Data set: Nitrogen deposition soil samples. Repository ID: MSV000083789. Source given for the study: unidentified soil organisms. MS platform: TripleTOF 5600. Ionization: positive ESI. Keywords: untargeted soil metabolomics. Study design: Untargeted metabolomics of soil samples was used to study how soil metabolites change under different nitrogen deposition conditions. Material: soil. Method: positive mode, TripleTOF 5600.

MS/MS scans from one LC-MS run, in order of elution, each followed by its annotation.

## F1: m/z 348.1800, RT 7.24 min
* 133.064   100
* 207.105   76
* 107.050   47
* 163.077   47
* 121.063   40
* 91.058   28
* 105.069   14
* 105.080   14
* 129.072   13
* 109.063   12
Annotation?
Ion formula C19H26NO5+; adduct and structure open.
Peak assignments: 105.069 C8H9+; 107.050 C7H7O+; 121.063 C8H9O+; 133.064 C9H9O+; 163.077 C10H11O2+

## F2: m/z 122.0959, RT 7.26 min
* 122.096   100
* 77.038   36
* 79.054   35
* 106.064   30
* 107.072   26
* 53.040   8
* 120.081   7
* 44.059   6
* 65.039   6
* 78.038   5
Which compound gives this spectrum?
Likely formula C8H11N ([M+H]+, ion C8H12N+). Likely class: Pyridines and derivatives.
Peak assignments: 65.039 C5H5+ (C3H7N lost); 77.038 C6H5+ (C2H7N lost); 79.054 C6H7+ (C2H5N lost); 106.064 C7H8N+ (CH4 lost); 122.096 precursor
Ranked candidates for C8H11N [M+H]+: 2,4,6-Trimethylpyridine, Cc1cc(C)nc(C)c1: 29%; 2,3,6-trimethylpyridine, Cc1ccc(C)c(C)n1: 6%; not listed: 65%

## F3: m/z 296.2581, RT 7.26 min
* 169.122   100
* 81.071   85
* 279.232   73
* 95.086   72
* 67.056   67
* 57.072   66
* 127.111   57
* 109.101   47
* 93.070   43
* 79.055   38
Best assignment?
Ion formula C18H34NO2+; adduct and structure open.
Peak assignments: 67.056 C5H7+; 79.055 C6H7+; 81.071 C6H9+; 93.070 C7H9+; 95.086 C7H11+; 109.101 C8H13+; 127.111 C8H15O+; 169.122 C10H17O2+; 279.232 C18H31O2+ (NH3 lost)

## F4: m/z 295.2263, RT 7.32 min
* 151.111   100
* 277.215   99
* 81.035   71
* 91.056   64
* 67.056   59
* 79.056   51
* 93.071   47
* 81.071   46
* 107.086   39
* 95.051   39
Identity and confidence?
Likely formula C18H30O3 ([M+H]+, ion C18H31O3+). Likely class: Fatty Acyls.
Peak assignments: 67.056 C5H7+; 81.035 C5H5O+; 81.071 C6H9+; 93.071 C7H9+; 107.086 C8H11+; 151.111 C10H15O+; 277.215 C18H29O2+ (H2O lost)

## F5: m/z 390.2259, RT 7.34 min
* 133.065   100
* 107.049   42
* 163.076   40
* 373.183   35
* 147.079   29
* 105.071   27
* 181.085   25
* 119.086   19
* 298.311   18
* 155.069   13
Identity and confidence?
Ion formula C22H32NO5+; adduct and structure open.
Peak assignments: 107.049 C7H7O+; 119.086 C9H11+; 133.065 C9H9O+; 163.076 C10H11O2+; 181.085 C10H13O3+

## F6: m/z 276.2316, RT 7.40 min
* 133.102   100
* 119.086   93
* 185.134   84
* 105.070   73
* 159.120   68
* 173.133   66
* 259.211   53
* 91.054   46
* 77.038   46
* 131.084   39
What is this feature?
Ion formula C18H30NO+; adduct and structure open.
Peak assignments: 77.038 C6H5+; 91.054 C7H7+; 105.070 C8H9+; 119.086 C9H11+; 131.084 C10H11+; 133.102 C10H13+; 173.133 C13H17+

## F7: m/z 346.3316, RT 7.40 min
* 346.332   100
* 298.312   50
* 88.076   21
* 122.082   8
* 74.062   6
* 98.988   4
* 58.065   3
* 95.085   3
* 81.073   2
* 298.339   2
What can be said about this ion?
Ion formula C20H44NO3+; adduct and structure open. Likely class: Organonitrogen compounds.
Peak assignments: 58.065 C3H8N+; 88.076 C4H10NO+; 95.085 C7H11+; 122.082 C4H12NO3+; 298.312 C19H40NO+ (CH4O2 lost); 346.332 precursor
Ranked candidates for C20H44NO3 [M]+: CCCCCCCCCCCCCCCC[N+](O)(CCO)CCO (in silico): 18%; not listed: 82%

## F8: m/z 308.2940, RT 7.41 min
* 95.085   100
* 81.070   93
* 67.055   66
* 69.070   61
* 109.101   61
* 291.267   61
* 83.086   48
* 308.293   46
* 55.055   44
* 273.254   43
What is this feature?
Ion formula C20H38NO+; adduct and structure open.
Peak assignments: 55.055 C4H7+; 67.055 C5H7+; 69.070 C5H9+; 81.070 C6H9+; 83.086 C6H11+; 95.085 C7H11+; 109.101 C8H13+; 291.267 C20H35O+ (NH3 lost); 308.293 precursor
